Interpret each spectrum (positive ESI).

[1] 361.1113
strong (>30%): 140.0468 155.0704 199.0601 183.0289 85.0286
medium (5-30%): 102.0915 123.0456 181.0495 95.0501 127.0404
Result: Glucosyringic acid, COc1cc(C(=O)O)cc(OC)c1OC1OC(CO)C(O)C(O)C1O or a close isomer (C15H20O10, [M+H]+). tR 79 s.
Candidates for C15H20O10 [M+H]+, with the chance of each: Glucosyringic acid, COc1cc(C(=O)O)cc(OC)c1OC1OC(CO)C(O)C(O)C1O: 0.43; Benzoic acid + 1O, 2MeO, O-Hex, COc1cc(C(=O)OC2OC(CO)C(O)C(O)C2O)cc(OC)c1O: 0.06; COc1cc(C(=O)OC2OC(CO)C(O)C(O)C2O)cc(O)c1OC: 0.03; something else: 0.48

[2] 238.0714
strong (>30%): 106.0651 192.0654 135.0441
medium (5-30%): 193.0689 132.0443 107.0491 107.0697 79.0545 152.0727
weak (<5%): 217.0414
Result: Fragment formulas: 192.0654 C10H10NO3+, 106.0651 C7H8N+. Ion formula C11H12NO5+; adduct and structure open. Class: Carboxylic acids and derivatives. tR 100 s.

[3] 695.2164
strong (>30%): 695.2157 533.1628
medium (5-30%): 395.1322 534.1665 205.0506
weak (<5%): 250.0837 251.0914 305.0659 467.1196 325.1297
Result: C30H40NaO17+; most likely C30H40O17 as [M+Na]+. No structure assigned. tR 103 s.

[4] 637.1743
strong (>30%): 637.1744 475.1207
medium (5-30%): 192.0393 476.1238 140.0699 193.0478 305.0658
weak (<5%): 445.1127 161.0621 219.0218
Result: C27H34NaO16+; most likely C27H34O16 as [M+Na]+. No structure assigned. tR 109 s.

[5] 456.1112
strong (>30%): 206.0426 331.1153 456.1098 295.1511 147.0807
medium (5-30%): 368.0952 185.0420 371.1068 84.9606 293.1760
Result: Ion formula C17H23NNaO12+; adduct and structure open. This ion alone may not settle the call. tR 152 s.

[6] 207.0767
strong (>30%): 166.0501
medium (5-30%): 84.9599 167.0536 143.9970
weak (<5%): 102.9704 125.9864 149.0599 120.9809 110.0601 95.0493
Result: Ion formula C10H11N2O3+; adduct and structure open. This ion alone may not settle the call. tR 155 s.

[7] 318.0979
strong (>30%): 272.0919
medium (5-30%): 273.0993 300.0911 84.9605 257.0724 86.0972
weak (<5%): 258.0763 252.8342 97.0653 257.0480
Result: Fragment formulas: 272.0919 C15H14NO4+, 258.0763 C14H12NO4+. C16H16NO6+; most likely C16H15NO6 as [M+H]+. No structure assigned. tR 166 s.

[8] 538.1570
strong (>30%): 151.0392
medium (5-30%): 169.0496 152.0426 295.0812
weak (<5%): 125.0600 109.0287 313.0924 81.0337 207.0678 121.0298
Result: Ion formula C24H28NO13+; adduct and structure open. tR 170 s.

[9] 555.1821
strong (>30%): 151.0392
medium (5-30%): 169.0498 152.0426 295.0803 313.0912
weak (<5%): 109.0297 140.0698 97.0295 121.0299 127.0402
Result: C24H31N2O13+; most likely C24H27NO13 as [M+NH4]+. No structure assigned. tR 171 s.
Candidates for C24H27NO13 [M+NH4]+, with the chance of each: COc1cc(C(=O)OCC2OC(Oc3ccc(C(=O)NCC(=O)O)cc3OC)C(O)C(O)C2O)ccc1O (in silico): 0.12; something else: 0.88

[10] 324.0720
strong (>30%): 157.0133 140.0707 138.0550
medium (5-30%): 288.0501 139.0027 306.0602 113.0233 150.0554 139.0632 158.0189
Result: Fragments: 288.0501 C14H10NO6+, 157.0133 C6H5O5+, 140.0707 C7H10NO2+, 138.0550 C7H8NO2+. Tentative composition C14H14NO8+. tR 193 s.

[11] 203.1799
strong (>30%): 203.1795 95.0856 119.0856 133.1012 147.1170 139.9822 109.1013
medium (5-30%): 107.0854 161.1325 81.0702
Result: Ion formula C15H23+; adduct and structure open. tR 224 s.

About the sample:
Source: Zea mays
Acquired on: Q-Exactive
Preparation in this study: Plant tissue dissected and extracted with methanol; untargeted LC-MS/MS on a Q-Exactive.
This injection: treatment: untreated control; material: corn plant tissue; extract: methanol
Project: Corn-Bacillus Interaction V
